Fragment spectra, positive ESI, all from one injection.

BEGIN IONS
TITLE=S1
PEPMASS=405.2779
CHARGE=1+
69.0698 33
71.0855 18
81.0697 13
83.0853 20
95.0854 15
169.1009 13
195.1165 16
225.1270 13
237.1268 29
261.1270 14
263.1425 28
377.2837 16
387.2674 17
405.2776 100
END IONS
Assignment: Composition C28H37O2+; not identified further. Confidence 0.92. It comes off at 7.2 min.
Peak formulas, by exact mass: 69.0698 C5H9+; 71.0855 C5H11+; 81.0697 C6H9+; 83.0853 C6H11+; 95.0854 C7H11+; 169.1009 C13H13+; 195.1165 C15H15+; 225.1270 C16H17O+ loss of C12H20O; 237.1268 C17H17O+ loss of C11H20O; 261.1270 C19H17O+ loss of C9H20O; 263.1425 C19H19O+ loss of C9H18O; 377.2837 C27H37O+ loss of CO; 387.2674 C28H35O+ loss of H2O; 405.2776 precursor

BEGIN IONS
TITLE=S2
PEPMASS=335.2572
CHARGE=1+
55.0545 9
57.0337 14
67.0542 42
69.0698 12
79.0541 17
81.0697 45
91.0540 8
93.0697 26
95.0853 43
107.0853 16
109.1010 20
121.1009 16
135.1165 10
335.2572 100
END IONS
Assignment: Composition C21H35O3+; not identified further. Confidence 1.00. It comes off at 7.1 min.
Peak formulas, by exact mass: 55.0545 C4H7+; 57.0337 C3H5O+; 67.0542 C5H7+; 69.0698 C5H9+; 79.0541 C6H7+; 81.0697 C6H9+; 91.0540 C7H7+; 93.0697 C7H9+; 95.0853 C7H11+; 107.0853 C8H11+; 109.1010 C8H13+; 121.1009 C9H13+; 135.1165 C10H15+; 335.2572 precursor

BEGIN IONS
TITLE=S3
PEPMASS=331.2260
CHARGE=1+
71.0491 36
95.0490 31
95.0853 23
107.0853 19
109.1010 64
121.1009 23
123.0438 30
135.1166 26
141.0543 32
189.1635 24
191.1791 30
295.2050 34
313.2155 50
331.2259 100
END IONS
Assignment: Composition C21H31O3+; not identified further. Confidence 1.00. It comes off at 7.0 min.
Peak formulas, by exact mass: 71.0491 C4H7O+; 95.0490 C6H7O+; 95.0853 C7H11+; 107.0853 C8H11+; 109.1010 C8H13+; 121.1009 C9H13+; 123.0438 C7H7O2+; 135.1166 C10H15+ loss of C11H16O3; 141.0543 C7H9O3+ loss of C14H22; 189.1635 C14H21+ loss of C7H10O3; 191.1791 C14H23+ loss of C7H8O3; 295.2050 C21H27O+ loss of 2 H2O; 313.2155 C21H29O2+ loss of H2O; 331.2259 precursor

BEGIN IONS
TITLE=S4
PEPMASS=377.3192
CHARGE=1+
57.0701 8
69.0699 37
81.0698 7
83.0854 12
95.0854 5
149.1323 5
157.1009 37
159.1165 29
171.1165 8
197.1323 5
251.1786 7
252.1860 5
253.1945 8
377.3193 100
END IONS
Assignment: Composition C28H41+; not identified further. Confidence 0.99. It comes off at 7.4 min.
Candidates for C28H44O2 [M+H-2H2O]+, with the chance of each: CC1=C(C=CC2=CCCC3(C)C2CCC3C(C)C=CC(C)C(C)C)CC(O)CC1O (6%); CC(C)C(C)C=CC(C)C1CCC2C3=C(CCC21C)C1(C)CCC(O)CC1(O)C=C3 (in silico) (5%); none of these (89%)
Peak formulas, by exact mass: 57.0701 C4H9+; 69.0699 C5H9+; 81.0698 C6H9+; 83.0854 C6H11+; 95.0854 C7H11+; 149.1323 C11H17+; 157.1009 C12H13+; 159.1165 C12H15+; 171.1165 C13H15+; 197.1323 C15H17+ loss of C13H24; 251.1786 C19H23+ loss of C9H18; 252.1860 C19H24+•; 253.1945 C19H25+ loss of C9H16; 377.3193 precursor

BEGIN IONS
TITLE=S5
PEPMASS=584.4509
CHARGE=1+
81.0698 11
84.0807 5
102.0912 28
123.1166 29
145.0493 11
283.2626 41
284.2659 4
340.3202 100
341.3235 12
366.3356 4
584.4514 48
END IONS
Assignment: Likely formula C33H61NO7 ([M+H]+, ion C33H62NO7+). Confidence 0.93. It comes off at 7.4 min.
Candidates for C33H61NO7 [M+H]+, with the chance of each: CCCCCCCCCCCCCCCC(=O)OCCN1C(C)(C)CC(OC(=O)CCC(=O)OCCO)CC1(C)C (in silico) (19%); none of these (81%)
Peak formulas, by exact mass: 81.0698 C6H9+; 84.0807 C5H10N+; 102.0912 C5H12NO+; 123.1166 C9H15+; 145.0493 C6H9O4+; 283.2626 C18H35O2+; 340.3202 C21H42NO2+; 366.3356 C23H44NO2+; 584.4514 precursor

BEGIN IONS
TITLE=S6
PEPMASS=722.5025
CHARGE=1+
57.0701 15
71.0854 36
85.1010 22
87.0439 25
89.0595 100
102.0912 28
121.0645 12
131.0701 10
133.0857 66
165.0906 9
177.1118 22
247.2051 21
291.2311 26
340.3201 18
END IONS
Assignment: Composition C37H72NO12+; not identified further. Confidence 0.98. It comes off at 7.0 min.
Peak formulas, by exact mass: 57.0701 C4H9+; 71.0854 C5H11+; 85.1010 C6H13+; 87.0439 C4H7O2+; 89.0595 C4H9O2+; 121.0645 C8H9O+; 131.0701 C6H11O3+; 133.0857 C6H13O3+; 165.0906 C10H13O2+; 177.1118 C8H17O4+; 247.2051 C17H27O+; 291.2311 C19H31O2+; 340.3201 C21H42NO2+

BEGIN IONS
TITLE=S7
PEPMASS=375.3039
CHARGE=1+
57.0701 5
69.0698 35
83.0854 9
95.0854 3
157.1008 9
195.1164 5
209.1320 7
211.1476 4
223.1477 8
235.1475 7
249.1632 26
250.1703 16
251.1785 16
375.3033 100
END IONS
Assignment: Composition C28H39+; not identified further. Confidence 1.00. It comes off at 7.0 min.
Peak formulas, by exact mass: 57.0701 C4H9+; 69.0698 C5H9+; 83.0854 C6H11+; 95.0854 C7H11+; 157.1008 C12H13+; 195.1164 C15H15+ loss of C13H24; 209.1320 C16H17+ loss of C12H22; 211.1476 C16H19+ loss of C12H20; 223.1477 C17H19+ loss of C11H20; 235.1475 C18H19+ loss of C10H20; 249.1632 C19H21+ loss of C9H18; 250.1703 C19H22+•; 251.1785 C19H23+ loss of C9H16; 375.3033 precursor

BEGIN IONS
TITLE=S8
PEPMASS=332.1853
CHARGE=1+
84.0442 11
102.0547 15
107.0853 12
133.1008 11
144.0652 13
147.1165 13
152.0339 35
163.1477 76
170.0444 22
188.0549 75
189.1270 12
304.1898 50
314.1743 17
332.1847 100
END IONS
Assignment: Composition C19H26NO4+; not identified further. Confidence 1.00. It comes off at 7.3 min.
Peak formulas, by exact mass: 84.0442 C4H6NO+; 102.0547 C4H8NO2+; 107.0853 C8H11+; 133.1008 C10H13+ loss of C9H13NO4; 144.0652 C6H10NO3+ loss of C13H16O; 147.1165 C11H15+ loss of C8H11NO4; 152.0339 C7H6NO3+ loss of C12H20O; 163.1477 C12H19+ loss of C7H7NO4; 170.0444 C7H8NO4+ loss of C12H18; 189.1270 C13H17O+ loss of C6H9NO3; 304.1898 C18H26NO3+ loss of CO; 314.1743 C19H24NO3+ loss of H2O; 332.1847 precursor

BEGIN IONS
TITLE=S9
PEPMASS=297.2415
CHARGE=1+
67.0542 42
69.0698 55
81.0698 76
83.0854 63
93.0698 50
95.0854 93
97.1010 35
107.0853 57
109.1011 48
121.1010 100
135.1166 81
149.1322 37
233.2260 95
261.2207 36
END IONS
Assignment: Composition C18H33O3+; not identified further. Confidence 1.00. It comes off at 7.3 min.
Peak formulas, by exact mass: 67.0542 C5H7+; 69.0698 C5H9+; 81.0698 C6H9+; 83.0854 C6H11+; 93.0698 C7H9+; 95.0854 C7H11+; 97.1010 C7H13+; 107.0853 C8H11+ loss of C10H22O3; 109.1011 C8H13+ loss of C10H20O3; 121.1010 C9H13+ loss of C9H20O3; 135.1166 C10H15+ loss of C8H18O3; 149.1322 C11H17+ loss of C7H16O3; 233.2260 C17H29+ loss of CH2O2 + H2O; 261.2207 C18H29O+ loss of 2 H2O

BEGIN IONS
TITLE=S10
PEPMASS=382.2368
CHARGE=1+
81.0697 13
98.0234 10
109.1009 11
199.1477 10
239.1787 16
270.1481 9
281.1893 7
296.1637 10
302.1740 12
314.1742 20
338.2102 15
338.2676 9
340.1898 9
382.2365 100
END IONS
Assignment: Composition C24H32NO3+; not identified further. Confidence 1.00. It comes off at 7.3 min.
Peak formulas, by exact mass: 81.0697 C6H9+; 98.0234 C4H4NO2+; 109.1009 C8H13+; 199.1477 C15H19+ loss of C9H13NO3; 239.1787 C18H23+ loss of C6H9NO3; 270.1481 C17H20NO2+ loss of C7H12O; 281.1893 C20H25O+ loss of C4H7NO2; 296.1637 C19H22NO2+ loss of C5H10O; 302.1740 C18H24NO3+ loss of C6H8; 314.1742 C19H24NO3+ loss of C5H8; 338.2102 C22H28NO2+ loss of C2H4O; 340.1898 C21H26NO3+ loss of C3H6; 382.2365 precursor

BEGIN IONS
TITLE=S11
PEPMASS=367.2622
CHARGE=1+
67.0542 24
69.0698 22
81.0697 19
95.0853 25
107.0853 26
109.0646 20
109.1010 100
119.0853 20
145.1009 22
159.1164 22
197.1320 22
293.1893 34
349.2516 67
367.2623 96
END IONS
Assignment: Composition C25H35O2+; not identified further. Confidence 1.00. It comes off at 7.1 min.
Peak formulas, by exact mass: 67.0542 C5H7+; 69.0698 C5H9+; 81.0697 C6H9+; 95.0853 C7H11+; 107.0853 C8H11+; 109.0646 C7H9O+; 109.1010 C8H13+; 119.0853 C9H11+; 145.1009 C11H13+; 159.1164 C12H15+; 197.1320 C15H17+ loss of C10H18O2; 293.1893 C21H25O+ loss of C4H10O; 349.2516 C25H33O+ loss of H2O; 367.2623 precursor

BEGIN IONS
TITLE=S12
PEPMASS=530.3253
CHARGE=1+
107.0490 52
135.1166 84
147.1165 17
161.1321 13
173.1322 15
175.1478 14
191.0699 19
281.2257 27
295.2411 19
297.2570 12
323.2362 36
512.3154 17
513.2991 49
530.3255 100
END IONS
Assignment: Composition C34H44NO4+; not identified further. Confidence 0.97. It comes off at 7.3 min.
Peak formulas, by exact mass: 107.0490 C7H7O+; 135.1166 C10H15+; 147.1165 C11H15+; 161.1321 C12H17+; 173.1322 C13H17+; 175.1478 C13H19+; 191.0699 C11H11O3+; 281.2257 C21H29+; 295.2411 C22H31+; 297.2570 C22H33+; 323.2362 C23H31O+; 512.3154 C34H42NO3+ loss of H2O; 513.2991 C34H41O4+ loss of NH3; 530.3255 precursor

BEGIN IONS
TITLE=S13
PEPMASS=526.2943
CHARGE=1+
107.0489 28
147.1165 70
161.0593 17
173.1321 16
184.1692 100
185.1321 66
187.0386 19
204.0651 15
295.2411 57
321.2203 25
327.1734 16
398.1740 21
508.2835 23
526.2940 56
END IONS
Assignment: Composition C34H40NO4+; not identified further. Confidence 0.93. It comes off at 7.3 min.
Peak formulas, by exact mass: 107.0489 C7H7O+; 147.1165 C11H15+; 161.0593 C10H9O2+; 173.1321 C13H17+; 184.1692 C11H22NO+; 185.1321 C14H17+; 187.0386 C11H7O3+; 204.0651 C11H10NO3+; 295.2411 C22H31+; 321.2203 C23H29O+; 327.1734 C24H23O+ loss of C10H17NO3; 398.1740 C26H24NO3+ loss of C8H16O; 508.2835 C34H38NO3+ loss of H2O; 526.2940 precursor

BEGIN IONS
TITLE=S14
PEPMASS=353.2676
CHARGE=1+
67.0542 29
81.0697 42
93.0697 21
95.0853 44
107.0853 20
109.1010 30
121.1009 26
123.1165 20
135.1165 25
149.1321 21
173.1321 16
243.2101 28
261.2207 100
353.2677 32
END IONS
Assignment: [M+H]+ of MG 18:3, C21H36O4. Confidence 0.93. It comes off at 7.3 min.
Peak formulas, by exact mass: 67.0542 C5H7+; 81.0697 C6H9+; 93.0697 C7H9+; 95.0853 C7H11+; 107.0853 C8H11+; 109.1010 C8H13+; 121.1009 C9H13+; 123.1165 C9H15+; 135.1165 C10H15+; 149.1321 C11H17+; 173.1321 C13H17+ loss of C8H20O4; 243.2101 C18H27+ loss of C3H10O4; 261.2207 C18H29O+ loss of C3H8O3; 353.2677 precursor

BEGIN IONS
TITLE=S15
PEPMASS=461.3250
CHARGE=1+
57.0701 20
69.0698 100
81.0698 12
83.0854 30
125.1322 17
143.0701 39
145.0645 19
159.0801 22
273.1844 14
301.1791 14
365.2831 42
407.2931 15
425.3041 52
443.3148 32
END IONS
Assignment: Composition C28H45O5+; not identified further. Confidence 0.99. It comes off at 7.5 min.
Peak formulas, by exact mass: 57.0701 C4H9+; 69.0698 C5H9+; 81.0698 C6H9+; 83.0854 C6H11+; 125.1322 C9H17+; 143.0701 C7H11O3+; 145.0645 C10H9O+; 159.0801 C11H11O+; 273.1844 C18H25O2+ loss of C10H20O3; 301.1791 C19H25O3+ loss of C9H20O2; 365.2831 C26H37O+ loss of C2H8O4; 407.2931 C28H39O2+ loss of 3 H2O; 425.3041 C28H41O3+ loss of 2 H2O; 443.3148 C28H43O4+ loss of H2O

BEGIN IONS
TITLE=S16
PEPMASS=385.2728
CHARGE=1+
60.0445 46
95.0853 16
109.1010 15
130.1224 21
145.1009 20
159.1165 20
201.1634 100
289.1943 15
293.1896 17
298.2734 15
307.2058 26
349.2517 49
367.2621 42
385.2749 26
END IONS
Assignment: Composition C25H37O3+; not identified further. Confidence 1.00. It comes off at 7.1 min.
Peak formulas, by exact mass: 95.0853 C7H11+; 109.1010 C8H13+; 145.1009 C11H13+; 159.1165 C12H15+; 201.1634 C15H21+ loss of C10H16O3; 289.1943 C22H25+ loss of C3H12O3; 307.2058 C22H27O+ loss of C3H10O2; 349.2517 C25H33O+ loss of 2 H2O; 367.2621 C25H35O2+ loss of H2O; 385.2749 precursor

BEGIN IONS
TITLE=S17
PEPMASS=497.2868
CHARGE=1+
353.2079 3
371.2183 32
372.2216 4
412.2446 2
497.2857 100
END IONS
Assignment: Likely formula C28H42O6 ([M+Na]+, ion C28H42NaO6+). Confidence 0.97. It comes off at 7.2 min.
Peak formulas, by exact mass: 353.2079 C21H30NaO3+ loss of C7H12O3; 371.2183 C21H32NaO4+ loss of C7H10O2; 497.2857 precursor

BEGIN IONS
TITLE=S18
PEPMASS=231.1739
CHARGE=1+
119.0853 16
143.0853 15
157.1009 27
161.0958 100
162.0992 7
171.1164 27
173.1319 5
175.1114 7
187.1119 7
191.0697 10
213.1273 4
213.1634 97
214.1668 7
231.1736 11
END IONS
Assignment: Composition C16H23O+; not identified further. Confidence 0.99. It comes off at 7.4 min.
Peak formulas, by exact mass: 119.0853 C9H11+ loss of C7H12O; 143.0853 C11H11+ loss of C5H12O; 157.1009 C12H13+ loss of C4H10O; 161.0958 C11H13O+ loss of C5H10; 171.1164 C13H15+ loss of C3H8O; 173.1319 C13H17+ loss of C3H6O; 175.1114 C12H15O+ loss of C4H8; 187.1119 C13H15O+ loss of C3H8; 213.1634 C16H21+ loss of H2O; 231.1736 precursor

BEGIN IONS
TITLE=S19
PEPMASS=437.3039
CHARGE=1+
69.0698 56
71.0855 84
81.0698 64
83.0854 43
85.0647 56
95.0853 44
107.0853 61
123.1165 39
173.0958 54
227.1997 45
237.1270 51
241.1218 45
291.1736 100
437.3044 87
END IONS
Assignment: Composition C29H41O3+; not identified further. This ion alone may not settle the call. Confidence 0.95. It comes off at 7.0 min.
Peak formulas, by exact mass: 69.0698 C5H9+; 71.0855 C5H11+; 81.0698 C6H9+; 83.0854 C6H11+; 85.0647 C5H9O+; 95.0853 C7H11+; 107.0853 C8H11+; 123.1165 C9H15+; 173.0958 C12H13O+; 227.1997 C14H27O2+; 237.1270 C17H17O+; 241.1218 C16H17O2+ loss of C13H24O; 291.1736 C21H23O+ loss of C8H18O2; 437.3044 precursor

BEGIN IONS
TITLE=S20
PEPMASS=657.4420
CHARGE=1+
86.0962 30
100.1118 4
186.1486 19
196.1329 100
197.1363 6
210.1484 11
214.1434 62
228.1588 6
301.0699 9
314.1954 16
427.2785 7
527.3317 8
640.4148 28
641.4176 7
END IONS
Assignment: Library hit: Enniatin B; C33H57N3O9; [M+NH4]+; N1(C)C(=O)C(C(C)C)OC(=O)C(C(C)C)N(C)C(=O)C(C(C)C)OC(=O)C(C(C)C)N(C)C(=O)C(C(C)C)OC(=O)C1C(C)C. It comes off at 7.4 min.
Peak formulas, by exact mass: 86.0962 C5H12N+; 100.1118 C6H14N+; 186.1486 C10H20NO2+; 196.1329 C11H18NO2+; 210.1484 C12H20NO2+; 214.1434 C11H20NO3+; 228.1588 C12H22NO3+; 314.1954 C16H28NO5+; 427.2785 C22H39N2O6+; 527.3317 C27H47N2O8+ loss of C6H14N2O; 640.4148 C33H58N3O9+ loss of NH3

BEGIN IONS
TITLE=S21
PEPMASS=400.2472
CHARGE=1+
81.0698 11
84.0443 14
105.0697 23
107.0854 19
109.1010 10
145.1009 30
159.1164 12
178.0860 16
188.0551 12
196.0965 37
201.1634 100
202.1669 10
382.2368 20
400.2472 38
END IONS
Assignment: Formula C24H33NO4, ion [M+H]+. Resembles Altersetin (CC=CC=CC1C=CC2CC(C)CCC2C1(C)C(O)=C1C(=O)C(C(C)O)N=C1O) but not peak for peak; possibly an isomer. Alternative with the same formula: CC=CC=CC1C=CC2CC(C)CCC2C1(C)C(=O)c1c(O)[nH]c(C(C)O)c1O. It comes off at 7.3 min.
Peak formulas, by exact mass: 81.0698 C6H9+; 84.0443 C4H6NO+; 105.0697 C8H9+; 107.0854 C8H11+; 109.1010 C8H13+; 145.1009 C11H13+; 159.1164 C12H15+; 178.0860 C10H12NO2+; 196.0965 C10H14NO3+; 201.1634 C15H21+ loss of C9H13NO4; 382.2368 C24H32NO3+ loss of H2O; 400.2472 precursor

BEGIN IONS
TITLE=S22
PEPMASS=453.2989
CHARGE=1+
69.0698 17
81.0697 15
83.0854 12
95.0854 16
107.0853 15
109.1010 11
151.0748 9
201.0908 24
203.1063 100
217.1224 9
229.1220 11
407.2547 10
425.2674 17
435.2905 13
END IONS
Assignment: Composition C29H41O4+; not identified further. Confidence 1.00. It comes off at 7.3 min.
Peak formulas, by exact mass: 69.0698 C5H9+; 81.0697 C6H9+; 83.0854 C6H11+; 95.0854 C7H11+; 107.0853 C8H11+; 109.1010 C8H13+; 151.0748 C9H11O2+; 201.0908 C13H13O2+; 203.1063 C13H15O2+; 217.1224 C14H17O2+; 229.1220 C15H17O2+; 425.2674 C27H37O4+ loss of C2H4

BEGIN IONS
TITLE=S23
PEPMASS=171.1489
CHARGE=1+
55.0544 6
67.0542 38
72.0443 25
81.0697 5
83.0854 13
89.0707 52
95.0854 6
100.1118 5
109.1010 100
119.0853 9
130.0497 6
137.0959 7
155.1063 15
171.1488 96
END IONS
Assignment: Likely formula C9H18N2O ([M+H]+, ion C9H19N2O+). Confidence 0.96. It comes off at 7.3 min.
Peak formulas, by exact mass: 55.0544 C4H7+ loss of C5H12N2O; 67.0542 C5H7+ loss of C4H12N2O; 72.0443 C3H6NO+ loss of C6H13N; 81.0697 C6H9+ loss of C3H10N2O; 83.0854 C6H11+ loss of C3H8N2O; 89.0707 C3H9N2O+ loss of C6H10; 95.0854 C7H11+ loss of C2H8N2O; 100.1118 C6H14N+ loss of C3H5NO; 109.1010 C8H13+ loss of CH6N2O; 171.1488 precursor

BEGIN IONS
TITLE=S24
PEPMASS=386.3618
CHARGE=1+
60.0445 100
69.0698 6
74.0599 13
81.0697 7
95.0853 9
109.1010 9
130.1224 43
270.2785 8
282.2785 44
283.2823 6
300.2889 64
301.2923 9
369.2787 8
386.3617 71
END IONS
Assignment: Composition C23H48NO3+; not identified further. Confidence 0.96. It comes off at 7.4 min.
Peak formulas, by exact mass: 60.0445 C2H6NO+; 69.0698 C5H9+; 74.0599 C3H8NO+; 81.0697 C6H9+; 95.0853 C7H11+; 109.1010 C8H13+; 130.1224 C7H16NO+; 270.2785 C17H36NO+ loss of C6H12O2; 282.2785 C18H36NO+ loss of C5H12O2; 300.2889 C18H38NO2+ loss of C5H10O; 386.3617 precursor

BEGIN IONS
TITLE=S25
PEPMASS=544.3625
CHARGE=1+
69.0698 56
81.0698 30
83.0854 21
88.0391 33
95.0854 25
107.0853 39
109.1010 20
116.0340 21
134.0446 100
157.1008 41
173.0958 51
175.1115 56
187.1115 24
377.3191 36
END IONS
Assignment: Likely formula C32H49NO6 ([M+H]+, ion C32H50NO6+). Confidence 0.91. It comes off at 7.3 min.
Peak formulas, by exact mass: 69.0698 C5H9+; 81.0698 C6H9+; 83.0854 C6H11+; 88.0391 C3H6NO2+; 95.0854 C7H11+; 107.0853 C8H11+; 109.1010 C8H13+; 116.0340 C4H6NO3+; 134.0446 C4H8NO4+; 157.1008 C12H13+; 173.0958 C12H13O+; 175.1115 C12H15O+; 187.1115 C13H15O+; 377.3191 C28H41+ loss of C4H9NO6

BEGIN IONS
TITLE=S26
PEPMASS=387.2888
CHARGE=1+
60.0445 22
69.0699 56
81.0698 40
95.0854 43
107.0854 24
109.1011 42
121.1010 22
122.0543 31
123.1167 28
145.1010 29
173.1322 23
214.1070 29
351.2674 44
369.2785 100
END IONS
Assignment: Composition C25H39O3+; not identified further. Confidence 1.00. It comes off at 7.6 min.
Peak formulas, by exact mass: 69.0699 C5H9+; 81.0698 C6H9+; 95.0854 C7H11+; 107.0854 C8H11+; 109.1011 C8H13+; 121.1010 C9H13+; 123.1167 C9H15+; 145.1010 C11H13+; 173.1322 C13H17+; 351.2674 C25H35O+ loss of 2 H2O; 369.2785 C25H37O2+ loss of H2O

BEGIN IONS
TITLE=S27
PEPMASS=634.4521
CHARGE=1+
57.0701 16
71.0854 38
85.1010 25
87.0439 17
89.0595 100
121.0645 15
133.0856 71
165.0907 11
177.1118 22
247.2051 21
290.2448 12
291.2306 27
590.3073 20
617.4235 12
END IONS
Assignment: Composition C33H64NO10+; not identified further. Confidence 1.00. It comes off at 7.0 min.
Peak formulas, by exact mass: 57.0701 C4H9+; 71.0854 C5H11+; 85.1010 C6H13+; 87.0439 C4H7O2+; 89.0595 C4H9O2+; 121.0645 C8H9O+; 133.0856 C6H13O3+; 165.0907 C10H13O2+; 177.1118 C8H17O4+; 247.2051 C17H27O+; 291.2306 C19H31O2+; 617.4235 C33H61O10+ loss of NH3

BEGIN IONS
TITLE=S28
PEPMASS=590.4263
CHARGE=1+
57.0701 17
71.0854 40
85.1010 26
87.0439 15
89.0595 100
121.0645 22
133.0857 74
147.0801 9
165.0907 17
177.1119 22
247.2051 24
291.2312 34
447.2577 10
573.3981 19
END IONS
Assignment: Composition C31H60NO9+; not identified further. Confidence 1.00. It comes off at 7.0 min.
Peak formulas, by exact mass: 57.0701 C4H9+; 71.0854 C5H11+; 85.1010 C6H13+; 87.0439 C4H7O2+; 121.0645 C8H9O+; 147.0801 C10H11O+; 165.0907 C10H13O2+; 247.2051 C17H27O+; 291.2312 C19H31O2+; 447.2577 C22H39O9+ loss of C9H21N; 573.3981 C31H57O9+ loss of NH3

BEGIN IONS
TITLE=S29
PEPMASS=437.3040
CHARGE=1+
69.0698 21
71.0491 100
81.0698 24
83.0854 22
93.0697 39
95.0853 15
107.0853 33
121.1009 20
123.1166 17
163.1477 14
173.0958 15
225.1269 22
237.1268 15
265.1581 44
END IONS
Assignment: Composition C29H41O3+; not identified further. This ion alone may not settle the call. Confidence 0.94. It comes off at 7.4 min.
Peak formulas, by exact mass: 69.0698 C5H9+; 71.0491 C4H7O+; 81.0698 C6H9+; 83.0854 C6H11+; 93.0697 C7H9+; 95.0853 C7H11+; 107.0853 C8H11+; 121.1009 C9H13+; 123.1166 C9H15+; 163.1477 C12H19+; 173.0958 C12H13O+; 225.1269 C16H17O+; 237.1268 C17H17O+; 265.1581 C19H21O+ loss of C10H20O2

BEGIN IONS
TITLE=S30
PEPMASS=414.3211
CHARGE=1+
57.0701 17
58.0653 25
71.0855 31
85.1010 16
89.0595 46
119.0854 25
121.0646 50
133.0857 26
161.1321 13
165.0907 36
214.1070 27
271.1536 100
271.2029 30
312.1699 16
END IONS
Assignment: Composition C23H44NO5+; not identified further. Confidence 1.00. It comes off at 7.2 min.
Peak formulas, by exact mass: 57.0701 C4H9+; 71.0855 C5H11+; 85.1010 C6H13+; 119.0854 C9H11+; 121.0646 C8H9O+; 161.1321 C12H17+; 165.0907 C10H13O2+; 214.1070 C10H16NO4+; 271.1536 C14H23O5+ loss of C9H21N

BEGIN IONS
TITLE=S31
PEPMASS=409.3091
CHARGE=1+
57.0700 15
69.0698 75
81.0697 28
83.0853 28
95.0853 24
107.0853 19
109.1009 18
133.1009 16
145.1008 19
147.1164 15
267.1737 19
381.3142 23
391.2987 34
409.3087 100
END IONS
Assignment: Composition C28H41O2+; not identified further. Confidence 0.93. It comes off at 7.2 min.
Peak formulas, by exact mass: 57.0700 C4H9+; 69.0698 C5H9+; 81.0697 C6H9+; 83.0853 C6H11+; 95.0853 C7H11+; 107.0853 C8H11+; 109.1009 C8H13+; 133.1009 C10H13+; 145.1008 C11H13+; 147.1164 C11H15+; 267.1737 C19H23O+ loss of C9H18O; 381.3142 C27H41O+ loss of CO; 391.2987 C28H39O+ loss of H2O; 409.3087 precursor

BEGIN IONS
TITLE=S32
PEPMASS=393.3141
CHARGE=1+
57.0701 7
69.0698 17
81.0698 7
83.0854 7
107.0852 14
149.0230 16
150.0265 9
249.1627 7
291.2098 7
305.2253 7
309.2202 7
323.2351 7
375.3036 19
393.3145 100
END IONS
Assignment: Composition C28H41O+; not identified further. Confidence 0.95. It comes off at 7.0 min.
Peak formulas, by exact mass: 57.0701 C4H9+; 69.0698 C5H9+; 81.0698 C6H9+; 83.0854 C6H11+; 107.0852 C8H11+; 249.1627 C19H21+ loss of C9H20O; 291.2098 C22H27+ loss of C6H14O; 305.2253 C23H29+ loss of C5H12O; 309.2202 C22H29O+ loss of C6H12; 323.2351 C23H31O+ loss of C5H10; 375.3036 C28H39+ loss of H2O; 393.3145 precursor

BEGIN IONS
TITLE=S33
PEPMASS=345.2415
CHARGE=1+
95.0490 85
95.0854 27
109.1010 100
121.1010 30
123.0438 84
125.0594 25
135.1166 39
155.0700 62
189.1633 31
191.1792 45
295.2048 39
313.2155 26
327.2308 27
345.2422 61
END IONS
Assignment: Composition C22H33O3+; not identified further. Confidence 1.00. It comes off at 7.1 min.
Peak formulas, by exact mass: 95.0490 C6H7O+; 95.0854 C7H11+; 109.1010 C8H13+; 121.1010 C9H13+; 123.0438 C7H7O2+; 125.0594 C7H9O2+; 135.1166 C10H15+; 155.0700 C8H11O3+ loss of C14H22; 189.1633 C14H21+ loss of C8H12O3; 191.1792 C14H23+ loss of C8H10O3; 295.2048 C21H27O+ loss of CH6O2; 313.2155 C21H29O2+ loss of CH4O; 327.2308 C22H31O2+ loss of H2O; 345.2422 precursor

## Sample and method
Species: Alternaria
Instrument: Q Exactive
Preparation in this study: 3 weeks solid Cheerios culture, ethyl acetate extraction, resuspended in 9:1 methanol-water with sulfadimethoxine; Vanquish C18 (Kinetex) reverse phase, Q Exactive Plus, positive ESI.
Time: 3 weeks
Material: fungal culture extract
Method: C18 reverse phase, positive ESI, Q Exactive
Extract: ethyl acetate
Title: Chemical and Genetic Fungal Diversity
Accession: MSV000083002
